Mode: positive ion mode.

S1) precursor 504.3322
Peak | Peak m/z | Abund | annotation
1 | 504.3327 | 99 | C29H46NO6+ (precursor)
2 | 486.3219 | 31 | C29H44NO5+ (H2O lost)
3 | 476.3392 | 2 | 
4 | 468.3120 | 3 | 
5 | 430.3321 | 8 | C27H44NO3+ (C2H2O3 lost)
6 | 150.1278 | 2 | 
7 | 135.0807 | 2 | 
8 | 110.0969 | 100 | C7H12N+
9 | 109.0652 | 3 | 
10 | 95.0497 | 2 | 
11 | 93.0704 | 6 | C7H9+
12 | 82.0658 | 3 | 
13 | 81.0705 | 4 | 
14 | 81.0341 | 2 | 
Ion formula C29H46NO6+; adduct and structure open. Estimated probability 1.00. Observed at 7.2 min.

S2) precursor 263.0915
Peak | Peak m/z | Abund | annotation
1 | 263.0918 | 12 | C14H15O5+ (precursor)
2 | 245.1166 | 6 | 
3 | 231.1011 | 3 | 
4 | 217.1225 | 5 | 
5 | 207.0654 | 100 | C11H11O4+ (C3H4O lost)
6 | 203.1064 | 6 | 
7 | 203.0700 | 3 | 
8 | 189.0907 | 4 | 
9 | 189.0549 | 14 | C11H9O3+ (C3H6O2 lost)
10 | 179.0705 | 3 | 
11 | 175.0758 | 3 | 
12 | 161.0598 | 4 | C10H9O2+ (C4H6O3 lost)
13 | 133.0650 | 4 | 
14 | 119.0858 | 4 | 
Ion formula C14H15O5+; adduct and structure open. Estimated probability 0.99. Observed at 7.3 min.
Ranked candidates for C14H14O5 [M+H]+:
  (3,7-dimethyl-6,8-dioxoisochromen-7-yl) propanoate, CCC(=O)OC1(C)C(=O)C=C2C=C(C)OC=C2C1=O (0.11)
  something else (0.89)

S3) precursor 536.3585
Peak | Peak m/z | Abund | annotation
1 | 536.3599 | 100 | C30H50NO7+ (precursor)
2 | 518.3480 | 15 | C30H48NO6+ (H2O lost)
3 | 492.3671 | 9 | 
4 | 474.3579 | 5 | C29H48NO4+ (CH2O3 lost)
5 | 448.3423 | 11 | C27H46NO4+ (C3H4O3 lost)
6 | 430.3363 | 6 | 
7 | 119.0858 | 7 | C9H11+
8 | 110.0969 | 56 | C7H12N+
9 | 109.0653 | 7 | C7H9O+
10 | 107.0860 | 6 | C8H11+
11 | 105.0703 | 6 | C8H9+
12 | 95.0861 | 5 | C7H11+
13 | 95.0496 | 7 | C6H7O+
14 | 93.0706 | 9 | C7H9+
Ion formula C30H50NO7+; adduct and structure open. Estimated probability 0.99. Observed at 7.4 min.

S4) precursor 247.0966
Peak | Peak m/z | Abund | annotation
1 | 247.0965 | 32 | C14H15O4+ (precursor)
2 | 229.0861 | 19 | C14H13O3+ (H2O lost)
3 | 215.0476 | 8 | 
4 | 211.0756 | 12 | C14H11O2+ (2 H2O lost)
5 | 205.0497 | 55 | C11H9O4+ (C3H6 lost)
6 | 201.0911 | 6 | C13H13O2+ (CH2O2 lost)
7 | 191.0340 | 100 | C10H7O4+ (C4H8 lost)
8 | 187.0753 | 6 | C12H11O2+ (C2H4O2 lost)
9 | 187.0522 | 6 | 
10 | 180.1101 | 6 | 
11 | 177.0548 | 16 | C10H9O3+ (C4H6O lost)
12 | 163.0391 | 47 | C9H7O3+ (C5H8O lost)
13 | 107.0496 | 6 | C7H7O+ (C7H8O3 lost)
14 | 95.0497 | 5 | C6H7O+ (C8H8O3 lost)
Ion formula C14H15O4+; adduct and structure open. Estimated probability 1.00. Observed at 7.5 min.

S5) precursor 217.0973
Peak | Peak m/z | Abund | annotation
1 | 217.0979 | 100 | C12H13N2O2+ (precursor)
2 | 203.0819 | 17 | C11H11N2O2+ (CH2 lost)
3 | 189.1272 | 2 | 
4 | 189.0911 | 2 | 
5 | 175.0869 | 80 | C10H11N2O+ (C2H2O lost)
6 | 171.1172 | 3 | 
7 | 159.0919 | 10 | C10H11N2+ (C2H2O2 lost)
8 | 157.1013 | 4 | 
9 | 157.0761 | 11 | C10H9N2+ (C2H4O2 lost)
10 | 157.0647 | 2 | 
11 | 153.0911 | 3 | 
12 | 143.0859 | 2 | 
13 | 129.0699 | 2 | 
14 | 107.0859 | 2 | 
C12H13N2O2+; most likely C12H12N2O2 as [M+H]+. No structure assigned. Class: Diazanaphthalenes. Estimated probability 0.96. Observed at 7.5 min.

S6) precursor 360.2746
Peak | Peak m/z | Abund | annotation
1 | 342.2641 | 75 | C19H36NO4+ (H2O lost)
2 | 324.2530 | 50 | 
3 | 311.1491 | 9 | 
4 | 293.1384 | 10 | 
5 | 233.1176 | 10 | 
6 | 190.1439 | 58 | C9H20NO3+ (C10H18O2 lost)
7 | 172.1334 | 54 | C9H18NO2+ (C10H20O3 lost)
8 | 158.1177 | 100 | C8H16NO2+
9 | 155.1067 | 20 | C9H15O2+
10 | 140.1071 | 63 | C8H14NO+
11 | 123.0808 | 19 | C8H11O+
12 | 98.0971 | 10 | C6H12N+
13 | 95.0861 | 39 | C7H11+
14 | 81.0706 | 16 | C6H9+
C19H38NO5+; most likely C19H37NO5 as [M+H]+. No structure assigned. Estimated probability 0.90. Observed at 7.6 min.

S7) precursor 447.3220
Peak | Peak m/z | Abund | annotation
1 | 447.3224 | 100 | C26H43N2O4+ (precursor)
2 | 429.3116 | 26 | C26H41N2O3+ (H2O lost)
3 | 210.1491 | 7 | C12H20NO2+
4 | 203.1433 | 5 | C14H19O+
5 | 184.1335 | 21 | C10H18NO2+
6 | 170.1178 | 9 | C9H16NO2+
7 | 161.1326 | 6 | C12H17+
8 | 161.0963 | 4 | C11H13O+
9 | 138.0914 | 4 | C8H12NO+
10 | 133.1014 | 5 | C10H13+
11 | 107.0860 | 4 | C8H11+
12 | 105.0704 | 6 | C8H9+
13 | 95.0861 | 5 | C7H11+
14 | 93.0705 | 5 | C7H9+
Ion formula C26H43N2O4+; adduct and structure open. Estimated probability 1.00. Observed at 7.6 min.

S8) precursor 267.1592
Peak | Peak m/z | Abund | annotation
1 | 267.1591 | 86 | C15H23O4+ (precursor)
2 | 235.1329 | 100 | C14H19O3+ (CH4O lost)
3 | 217.1225 | 61 | C14H17O2+ (CH6O2 lost)
4 | 207.1381 | 97 | C13H19O2+ (C2H4O2 lost)
5 | 207.1020 | 23 | C12H15O3+ (C3H8O lost)
6 | 193.1226 | 30 | C12H17O2+ (C3H6O2 lost)
7 | 189.1276 | 29 | C13H17O+ (C2H6O3 lost)
8 | 175.1118 | 19 | C12H15O+ (C3H8O3 lost)
9 | 175.0755 | 18 | 
10 | 151.1120 | 16 | C10H15O+ (C5H8O3 lost)
11 | 151.0756 | 16 | C9H11O2+ (C6H12O2 lost)
12 | 147.0807 | 16 | C10H11O+ (C5H12O3 lost)
13 | 97.0653 | 25 | C6H9O+ (C9H14O3 lost)
14 | 93.0705 | 15 | C7H9+ (C8H14O4 lost)
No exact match. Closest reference: Methyl jasmonate, CCC=CCC1C(=O)CCC1CC(=O)OC ([M+H]+ 225.1485), shifted by +42.0106 (+C2H2O). Formula C15H22O4, [M+H]+. The link is tentative. Observed at 7.7 min.

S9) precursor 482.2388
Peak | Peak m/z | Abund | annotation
1 | 447.2043 | 51 | C24H31O8+ (H2O + NH3 lost)
2 | 433.1936 | 46 | 
3 | 429.1853 | 39 | 
4 | 415.1785 | 46 | 
5 | 397.1644 | 30 | C23H25O6+ (CH11NO3 lost)
6 | 387.1833 | 41 | 
7 | 369.1696 | 38 | C22H25O5+ (C2H11NO4 lost)
8 | 189.0911 | 29 | C12H13O2+
9 | 145.0499 | 52 | C6H9O4+
10 | 133.1016 | 32 | C10H13+
11 | 128.0427 | 32 | 
12 | 127.0392 | 100 | C6H7O3+
13 | 119.0859 | 30 | C9H11+
14 | 95.0498 | 33 | C6H7O+
C24H36NO9+; most likely C24H32O9 as [M+NH4]+. No structure assigned. Estimated probability 0.95. Observed at 7.7 min.

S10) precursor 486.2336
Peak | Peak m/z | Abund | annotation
1 | 451.1988 | 100 | C23H31O9+ (H2O + NH3 lost)
2 | 437.1842 | 92 | 
3 | 419.1681 | 94 | 
4 | 401.1563 | 66 | 
5 | 391.1765 | 89 | C21H27O7+ (C2H9NO3 lost)
6 | 377.1612 | 70 | C20H25O7+ (C3H11NO3 lost)
7 | 373.1654 | 78 | C21H25O6+ (C2H11NO4 lost)
8 | 359.1498 | 91 | C20H23O6+ (C3H13NO4 lost)
9 | 345.1335 | 62 | 
10 | 331.1543 | 60 | 
11 | 313.1440 | 69 | 
12 | 299.1283 | 74 | 
13 | 107.0859 | 65 | C8H11+
14 | 81.0706 | 61 | C6H9+
Ion formula C23H36NO10+; adduct and structure open. Estimated probability 0.99. Observed at 7.8 min.

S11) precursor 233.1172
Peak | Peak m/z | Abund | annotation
1 | 233.1172 | 100 | C14H17O3+ (precursor)
2 | 215.1069 | 36 | C14H15O2+ (H2O lost)
3 | 205.1225 | 25 | C13H17O2+ (CO lost)
4 | 187.1120 | 53 | C13H15O+ (CH2O2 lost)
5 | 175.0755 | 11 | C11H11O2+ (C3H6O lost)
6 | 173.1326 | 12 | 
7 | 173.0963 | 24 | C12H13O+ (C2H4O2 lost)
8 | 163.1118 | 13 | C11H15O+ (C3H2O2 lost)
9 | 159.1170 | 44 | C12H15+ (C2H2O3 lost)
10 | 159.0807 | 14 | C11H11O+ (C3H6O2 lost)
11 | 149.0963 | 26 | C10H13O+ (C4H4O2 lost)
12 | 145.1013 | 18 | C11H13+ (C3H4O3 lost)
13 | 131.0858 | 17 | C10H11+ (C4H6O3 lost)
14 | 105.0703 | 10 | C8H9+ (C6H8O3 lost)
Ion formula C14H17O3+; adduct and structure open. Estimated probability 1.00. Observed at 7.8 min.

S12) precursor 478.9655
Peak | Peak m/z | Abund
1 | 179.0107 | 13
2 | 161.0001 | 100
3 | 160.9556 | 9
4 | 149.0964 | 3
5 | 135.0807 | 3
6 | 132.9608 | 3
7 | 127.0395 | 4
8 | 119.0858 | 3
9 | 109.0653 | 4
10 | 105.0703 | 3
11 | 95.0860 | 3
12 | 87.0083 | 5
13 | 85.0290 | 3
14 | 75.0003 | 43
Unknown. Observed at 7.9 min.

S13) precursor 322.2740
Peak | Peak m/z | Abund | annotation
1 | 322.2744 | 100 | C20H36NO2+ (precursor)
2 | 254.2115 | 59 | C15H28NO2+ (C5H8 lost)
3 | 252.1959 | 29 | C15H26NO2+ (C5H10 lost)
4 | 198.1492 | 13 | C11H20NO2+ (C9H16 lost)
5 | 186.1490 | 31 | C10H20NO2+ (C10H16 lost)
6 | 184.1334 | 39 | C10H18NO2+ (C10H18 lost)
7 | 135.0442 | 15 | C8H7O2+ (C12H29N lost)
8 | 130.0865 | 32 | C6H12NO2+ (C14H24 lost)
9 | 118.0866 | 39 | C5H12NO2+
10 | 116.0709 | 10 | C5H10NO2+
11 | 107.0495 | 10 | C7H7O+
12 | 101.0602 | 61 | C5H9O2+
13 | 98.0606 | 10 | C5H8NO+
14 | 84.0814 | 11 | C5H10N+
C20H36NO2+; most likely C20H35NO2 as [M+H]+. No structure assigned. Estimated probability 0.87. Observed at 8.0 min.

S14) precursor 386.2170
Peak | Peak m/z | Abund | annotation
1 | 354.1922 | 43 | C18H28NO6+ (CH4O lost)
2 | 337.1277 | 28 | 
3 | 253.1436 | 72 | C14H21O4+ (C5H11NO3 lost)
4 | 221.1173 | 100 | C13H17O3+ (C6H15NO4 lost)
5 | 203.1069 | 46 | C13H15O2+ (C6H17NO5 lost)
6 | 193.1225 | 36 | C12H17O2+ (C7H15NO5 lost)
7 | 179.1068 | 64 | C11H15O2+
8 | 173.1327 | 42 | C13H17+
9 | 151.1119 | 48 | C10H15O+
10 | 134.0814 | 65 | C5H12NO3+
11 | 133.1013 | 32 | C10H13+
12 | 117.0550 | 28 | C5H9O3+
13 | 109.1016 | 31 | C8H13+
14 | 84.0451 | 33 | C4H6NO+
Ion formula C19H32NO7+; adduct and structure open. Estimated probability 0.91. Observed at 8.0 min.

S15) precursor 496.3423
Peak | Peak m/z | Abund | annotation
1 | 496.3427 | 100 | C31H46NO4+ (precursor)
2 | 478.3320 | 7 | C31H44NO3+ (H2O lost)
3 | 369.3027 | 9 | C25H39NO+•
4 | 368.2949 | 6 | C25H38NO+ (C6H8O3 lost)
5 | 354.2794 | 9 | C24H36NO+ (C7H10O3 lost)
6 | 262.2170 | 5 | C17H28NO+
7 | 236.2013 | 5 | C15H26NO+
8 | 222.1854 | 15 | C14H24NO+
9 | 208.1694 | 7 | C13H22NO+
10 | 195.1619 | 14 | 
11 | 182.1541 | 62 | C11H20NO+
12 | 180.1384 | 8 | C11H18NO+
13 | 154.1230 | 6 | C9H16NO+
14 | 105.0703 | 5 | C8H9+
Ion formula C31H46NO4+; adduct and structure open. Estimated probability 0.91. Observed at 8.1 min.

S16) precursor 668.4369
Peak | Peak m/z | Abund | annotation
1 | 668.4389 | 100 | C36H62NO10+ (precursor)
2 | 650.4299 | 15 | C36H60NO9+ (H2O lost)
3 | 298.2020 | 20 | C16H28NO4+
4 | 161.0964 | 14 | C11H13O+
5 | 155.1071 | 27 | C9H15O2+
6 | 137.0967 | 10 | C9H13O+
7 | 135.0805 | 11 | C9H11O+
8 | 133.1018 | 10 | C10H13+
9 | 121.1017 | 16 | C9H13+
10 | 119.0860 | 14 | C9H11+
11 | 111.0807 | 15 | C7H11O+
12 | 107.0861 | 11 | C8H11+
13 | 95.0499 | 10 | C6H7O+
14 | 88.0400 | 24 | C3H6NO2+
Ion formula C36H62NO10+; adduct and structure open. Estimated probability 0.97. Observed at 8.1 min.

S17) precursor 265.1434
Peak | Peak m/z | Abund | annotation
1 | 265.1434 | 92 | C15H21O4+ (precursor)
2 | 247.1329 | 39 | C15H19O3+ (H2O lost)
3 | 233.1172 | 25 | C14H17O3+ (CH4O lost)
4 | 233.0813 | 24 | 
5 | 219.1378 | 33 | C14H19O2+ (CH2O2 lost)
6 | 205.1223 | 63 | C13H17O2+ (C2H4O2 lost)
7 | 205.0861 | 26 | C12H13O3+ (C3H8O lost)
8 | 191.1069 | 28 | C12H15O2+ (C3H6O2 lost)
9 | 187.1119 | 26 | C13H15O+ (C2H6O3 lost)
10 | 159.1169 | 36 | C12H15+ (C3H6O4 lost)
11 | 137.0598 | 100 | C8H9O2+ (C7H12O2 lost)
12 | 127.0756 | 28 | C7H11O2+ (C8H10O2 lost)
13 | 123.0807 | 43 | C8H11O+ (C7H10O3 lost)
14 | 109.0652 | 30 | C7H9O+ (C8H12O3 lost)
Ion formula C15H21O4+; adduct and structure open. Estimated probability 1.00. Observed at 8.7 min.

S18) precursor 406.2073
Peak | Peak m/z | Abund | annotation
1 | 389.1979 | 13 | 
2 | 371.1870 | 16 | 
3 | 370.2745 | 22 | 
4 | 357.1737 | 10 | 
5 | 343.1910 | 10 | 
6 | 167.0706 | 21 | C9H11O3+
7 | 159.0659 | 26 | C7H11O4+
8 | 135.0443 | 100 | C8H7O2+
9 | 133.1014 | 11 | C10H13+
10 | 107.0858 | 10 | C8H11+
11 | 107.0496 | 66 | C7H7O+
12 | 95.0498 | 11 | C6H7O+
13 | 93.0706 | 9 | C7H9+
14 | 79.0549 | 19 | C6H7+
C18H32NO9+; most likely C18H28O9 as [M+NH4]+. No structure assigned. Estimated probability 0.92. Observed at 8.8 min.

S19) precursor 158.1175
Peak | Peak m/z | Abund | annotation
1 | 158.1177 | 100 | C8H16NO2+ (precursor)
2 | 143.0815 | 2 | 
3 | 140.1074 | 14 | C8H14NO+ (H2O lost)
4 | 125.0027 | 7 | 
5 | 123.0807 | 3 | C8H11O+ (H2O + NH3 lost)
6 | 106.9924 | 6 | 
7 | 102.0919 | 19 | C5H12NO+ (C3H4O lost)
8 | 99.0810 | 4 | C6H11O+ (C2H5NO lost)
9 | 98.0970 | 6 | C6H12N+ (C2H4O2 lost)
10 | 98.0604 | 3 | C5H8NO+ (C3H8O lost)
11 | 97.0082 | 3 | 
12 | 95.0860 | 10 | C7H11+ (CH5NO2 lost)
13 | 95.0496 | 3 | C6H7O+ (C2H9NO lost)
14 | 81.0706 | 14 | C6H9+ (C2H7NO2 lost)
Ion formula C8H16NO2+; adduct and structure open. Estimated probability 1.00. Observed at 8.9 min.

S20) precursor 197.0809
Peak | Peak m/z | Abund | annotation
1 | 197.0810 | 100 | C10H13O4+ (precursor)
2 | 182.0575 | 28 | C9H10O4+•
3 | 179.1066 | 33 | 
4 | 169.0863 | 32 | C9H13O3+ (CO lost)
5 | 154.0626 | 51 | C8H10O3+•
6 | 151.0755 | 52 | C9H11O2+ (CH2O2 lost)
7 | 137.0960 | 18 | 
8 | 137.0600 | 21 | C8H9O2+ (C2H4O2 lost)
9 | 133.1014 | 15 | 
10 | 123.0807 | 24 | C8H11O+ (C2H2O3 lost)
11 | 109.0651 | 16 | C7H9O+ (C3H4O3 lost)
12 | 107.0860 | 17 | C8H11+ (C2H2O4 lost)
13 | 95.0861 | 19 | C7H11+ (C3H2O4 lost)
14 | 81.0706 | 14 | C6H9+ (C4H4O4 lost)
C10H13O4+; most likely C10H12O4 as [M+H]+. No structure assigned. Estimated probability 0.90. Observed at 8.9 min.
Ranked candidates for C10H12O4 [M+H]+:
  2,6-dimethoxy-3,5-dimethylcyclohexa-2,5-diene-1,4-dione, COC1=C(C)C(=O)C(C)=C(OC)C1=O (0.07)
  Aurantiogliocladin, COC1=C(OC)C(=O)C(C)=C(C)C1=O (0.05)
  4,5-dimethoxy-3,6-dimethylcyclohexa-3,5-diene-1,2-dione, COC1=C(C)C(=O)C(=O)C(C)=C1OC (0.04)
  something else (0.84)

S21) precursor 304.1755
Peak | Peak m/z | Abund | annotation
1 | 295.2035 | 2 | 
2 | 209.1165 | 2 | 
3 | 195.1018 | 52 | C11H15O3+ (C3H11NO3 lost)
4 | 177.0913 | 4 | C11H13O2+ (C3H13NO4 lost)
5 | 163.0755 | 7 | C10H11O2+ (C4H15NO4 lost)
6 | 159.0807 | 4 | 
7 | 149.0962 | 2 | 
8 | 138.1278 | 3 | 
9 | 135.0806 | 37 | C9H11O+ (C5H15NO5 lost)
10 | 131.0858 | 4 | 
11 | 123.0808 | 3 | 
12 | 121.0651 | 6 | C8H9O+ (C6H17NO5 lost)
13 | 109.0652 | 100 | C7H9O+ (C7H17NO5 lost)
14 | 83.0498 | 2 | 
C14H26NO6+; most likely C14H22O6 as [M+NH4]+. No structure assigned. Estimated probability 0.97. Observed at 9.0 min.

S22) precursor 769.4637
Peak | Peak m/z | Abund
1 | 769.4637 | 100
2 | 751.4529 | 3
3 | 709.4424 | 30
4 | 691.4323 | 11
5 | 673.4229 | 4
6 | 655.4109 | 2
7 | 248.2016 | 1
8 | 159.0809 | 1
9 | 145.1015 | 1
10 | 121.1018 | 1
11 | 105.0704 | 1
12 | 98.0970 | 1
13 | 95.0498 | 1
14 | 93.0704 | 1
No annotation. Observed at 9.0 min.

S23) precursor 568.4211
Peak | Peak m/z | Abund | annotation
1 | 568.4214 | 100 | C32H58NO7+ (precursor)
2 | 550.4108 | 27 | C32H56NO6+ (H2O lost)
3 | 532.4004 | 9 | C32H54NO5+ (2 H2O lost)
4 | 532.1827 | 4 | 
5 | 462.3587 | 5 | C28H48NO4+ (C4H10O3 lost)
6 | 444.3473 | 4 | 
7 | 326.2329 | 8 | C18H32NO4+
8 | 308.2221 | 5 | C18H30NO3+
9 | 238.1802 | 5 | C14H24NO2+
10 | 170.1176 | 15 | C9H16NO2+
11 | 119.0858 | 4 | C9H11+
12 | 116.0709 | 4 | C5H10NO2+
13 | 110.0969 | 4 | C7H12N+
14 | 95.0861 | 10 | C7H11+
Ion formula C32H58NO7+; adduct and structure open. Estimated probability 0.99. Observed at 9.0 min.

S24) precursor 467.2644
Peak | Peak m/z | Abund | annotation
1 | 157.1015 | 46 | C12H13+
2 | 145.1014 | 49 | C11H13+
3 | 133.1012 | 73 | C10H13+
4 | 131.0858 | 55 | C10H11+
5 | 121.1015 | 53 | C9H13+
6 | 119.0859 | 51 | C9H11+
7 | 107.0860 | 55 | C8H11+
8 | 105.0704 | 62 | C8H9+
9 | 97.0290 | 58 | C5H5O2+
10 | 93.0704 | 79 | C7H9+
11 | 91.0548 | 100 | C7H7+
12 | 85.0291 | 60 | C4H5O2+
13 | 81.0706 | 49 | C6H9+
14 | 79.0550 | 73 | C6H7+
Level 4: C25H38O8 | [M+H]+. Observed at 9.2 min.

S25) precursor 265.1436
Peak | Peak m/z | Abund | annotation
1 | 247.1692 | 29 | 
2 | 247.1324 | 22 | 
3 | 233.1175 | 32 | C14H17O3+ (CH4O lost)
4 | 205.1222 | 64 | C13H17O2+ (C2H4O2 lost)
5 | 191.1066 | 35 | C12H15O2+ (C3H6O2 lost)
6 | 187.1119 | 46 | C13H15O+ (C2H6O3 lost)
7 | 173.0963 | 30 | C12H13O+ (C3H8O3 lost)
8 | 163.1120 | 42 | C11H15O+ (C4H6O3 lost)
9 | 163.0393 | 28 | C9H7O3+ (C6H14O lost)
10 | 159.1170 | 48 | C12H15+ (C3H6O4 lost)
11 | 145.1013 | 54 | C11H13+ (C4H8O4 lost)
12 | 135.0443 | 100 | C8H7O2+ (C7H14O2 lost)
13 | 119.0859 | 28 | C9H11+ (C6H10O4 lost)
14 | 115.0314 | 25 | 
Ion formula C15H21O4+; adduct and structure open. Estimated probability 1.00. Observed at 9.2 min.

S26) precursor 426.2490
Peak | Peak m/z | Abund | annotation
1 | 377.1972 | 100 | C21H29O6+ (CH7NO lost)
2 | 377.1582 | 59 | 
3 | 359.1862 | 69 | C21H27O5+ (CH9NO2 lost)
4 | 349.2017 | 72 | C20H29O5+ (C2H7NO2 lost)
5 | 345.1705 | 80 | C20H25O5+ (C2H11NO2 lost)
6 | 331.1537 | 41 | 
7 | 327.1593 | 47 | C20H23O4+ (C2H13NO3 lost)
8 | 317.1754 | 61 | C19H25O4+ (C3H11NO3 lost)
9 | 317.1386 | 44 | 
10 | 299.1646 | 93 | C19H23O3+ (C3H13NO4 lost)
11 | 299.1281 | 48 | 
12 | 271.1681 | 40 | 
13 | 229.1226 | 42 | C15H17O2+ (C7H19NO5 lost)
14 | 119.0860 | 38 | C9H11+
C22H36NO7+; most likely C22H32O7 as [M+NH4]+. No structure assigned. Estimated probability 0.95. Observed at 9.2 min.

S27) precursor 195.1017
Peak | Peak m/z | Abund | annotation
1 | 195.1017 | 100 | C11H15O3+ (precursor)
2 | 167.0706 | 7 | C9H11O3+ (C2H4 lost)
3 | 165.0912 | 8 | C10H13O2+ (CH2O lost)
4 | 163.0755 | 47 | C10H11O2+ (CH4O lost)
5 | 153.0548 | 11 | C8H9O3+ (C3H6 lost)
6 | 135.1170 | 6 | 
7 | 135.0806 | 17 | C9H11O+ (C2H4O2 lost)
8 | 135.0443 | 7 | C8H7O2+ (C3H8O lost)
9 | 121.1015 | 6 | C9H13+ (C2H2O3 lost)
10 | 121.0650 | 5 | C8H9O+ (C3H6O2 lost)
11 | 107.0859 | 9 | C8H11+ (C3H4O3 lost)
12 | 95.0860 | 5 | C7H11+ (C4H4O3 lost)
13 | 93.0705 | 8 | C7H9+ (C4H6O3 lost)
14 | 79.0549 | 4 | C6H7+ (C5H8O3 lost)
Ion formula C11H15O3+; adduct and structure open. Estimated probability 1.00. Observed at 9.2 min.

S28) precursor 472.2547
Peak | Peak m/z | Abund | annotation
1 | 423.2102 | 37 | 
2 | 279.1600 | 38 | C16H23O4+ (C7H15NO5 lost)
3 | 218.1026 | 36 | C9H16NO5+
4 | 149.0963 | 100 | C10H13O+
5 | 133.1012 | 43 | C10H13+
6 | 121.1015 | 41 | C9H13+
7 | 119.0858 | 38 | C9H11+
8 | 107.0861 | 43 | C8H11+
9 | 107.0495 | 47 | C7H7O+
10 | 105.0705 | 37 | C8H9+
11 | 95.0860 | 39 | C7H11+
12 | 95.0496 | 36 | C6H7O+
13 | 93.0704 | 38 | C7H9+
14 | 81.0706 | 54 | C6H9+
Ion formula C23H38NO9+; adduct and structure open. Estimated probability 0.99. Observed at 9.3 min.

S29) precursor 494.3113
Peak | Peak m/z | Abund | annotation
1 | 494.3125 | 100 | C27H44NO7+ (precursor)
2 | 476.3013 | 86 | C27H42NO6+ (H2O lost)
3 | 248.1646 | 12 | C15H22NO2+
4 | 156.1021 | 11 | C8H14NO2+
5 | 143.0706 | 6 | C7H11O3+
6 | 124.0761 | 7 | C7H10NO+
7 | 119.0860 | 7 | C9H11+
8 | 116.0710 | 28 | C5H10NO2+
9 | 111.0445 | 6 | C6H7O2+
10 | 107.0859 | 7 | C8H11+
11 | 105.0704 | 6 | C8H9+
12 | 95.0860 | 6 | C7H11+
13 | 84.0450 | 17 | C4H6NO+
14 | 81.0705 | 8 | C6H9+
Ion formula C27H44NO7+; adduct and structure open. Estimated probability 1.00. Observed at 9.3 min.

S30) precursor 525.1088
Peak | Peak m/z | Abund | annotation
1 | 525.1120 | 61 | C19H25O17+ (precursor)
2 | 145.1012 | 67 | C11H13+
3 | 133.1014 | 57 | C10H13+
4 | 131.0857 | 90 | C10H11+
5 | 119.0859 | 83 | C9H11+
6 | 117.0703 | 62 | C9H9+
7 | 107.0860 | 55 | C8H11+
8 | 105.0704 | 90 | C8H9+
9 | 95.0860 | 68 | C7H11+
10 | 93.0705 | 100 | C7H9+
11 | 91.0548 | 82 | C7H7+
12 | 89.0426 | 81 | 
13 | 81.0705 | 75 | C6H9+
14 | 79.0549 | 68 | C6H7+
Formula only (level 4): ion C19H25O17+; adduct uncertain. Observed at 9.4 min.

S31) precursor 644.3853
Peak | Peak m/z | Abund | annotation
1 | 644.3824 | 17 | C29H58NO14+ (precursor)
2 | 303.2533 | 21 | C17H35O4+
3 | 285.2425 | 100 | C17H33O3+
4 | 211.2057 | 17 | C14H27O+
5 | 184.0733 | 16 | C9H12O4+•
6 | 109.1016 | 12 | C8H13+
7 | 107.0862 | 12 | C8H11+
8 | 105.0705 | 10 | C8H9+
9 | 104.1076 | 23 | 
10 | 95.0860 | 24 | C7H11+
11 | 95.0497 | 12 | C6H7O+
12 | 91.0549 | 11 | C7H7+
13 | 85.0290 | 12 | C4H5O2+
14 | 81.0706 | 17 | C6H9+
Ion formula C29H58NO14+; adduct and structure open. Class: Glycerolipids. Estimated probability 1.00. Observed at 9.5 min.

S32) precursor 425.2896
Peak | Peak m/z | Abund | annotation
1 | 193.1588 | 13 | C13H21O+
2 | 159.1169 | 11 | C12H15+
3 | 155.0703 | 30 | C8H11O3+
4 | 151.1119 | 9 | C10H15O+
5 | 135.1169 | 8 | C10H15+
6 | 123.1171 | 9 | C9H15+
7 | 121.1014 | 9 | C9H13+
8 | 109.1015 | 100 | C8H13+
9 | 109.0652 | 10 | C7H9O+
10 | 107.0859 | 8 | C8H11+
11 | 95.0496 | 35 | C6H7O+
12 | 93.0704 | 13 | C7H9+
13 | 83.0498 | 9 | C5H7O+
14 | 81.0705 | 12 | C6H9+
Ion formula C24H41O6+; adduct and structure open. Estimated probability 1.00. Observed at 9.6 min.

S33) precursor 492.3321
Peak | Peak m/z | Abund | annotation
1 | 492.3301 | 100 | C28H46NO6+ (precursor)
2 | 236.1499 | 6 | C10H22NO5+
3 | 184.0736 | 16 | 
4 | 142.1229 | 13 | C8H16NO+
5 | 132.1022 | 5 | C6H14NO2+
6 | 121.1014 | 6 | C9H13+
7 | 119.0857 | 6 | C9H11+
8 | 109.1017 | 10 | C8H13+
9 | 107.0860 | 8 | C8H11+
10 | 105.0703 | 6 | C8H9+
11 | 104.1075 | 40 | 
12 | 95.0861 | 8 | C7H11+
13 | 93.0705 | 6 | C7H9+
14 | 81.0705 | 7 | C6H9+
[M+H]+ of LDGTS 18:5, C28H45NO6 (rule-based lipid annotation). Observed at 9.6 min.

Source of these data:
Source given for the study: environmental samples
Mass spectrometer: Q Exactive
Preparation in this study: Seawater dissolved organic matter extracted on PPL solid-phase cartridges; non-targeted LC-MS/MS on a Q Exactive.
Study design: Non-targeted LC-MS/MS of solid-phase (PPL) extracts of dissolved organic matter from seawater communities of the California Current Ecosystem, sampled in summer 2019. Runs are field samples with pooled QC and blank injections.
Extract: PPL solid-phase extraction
Material: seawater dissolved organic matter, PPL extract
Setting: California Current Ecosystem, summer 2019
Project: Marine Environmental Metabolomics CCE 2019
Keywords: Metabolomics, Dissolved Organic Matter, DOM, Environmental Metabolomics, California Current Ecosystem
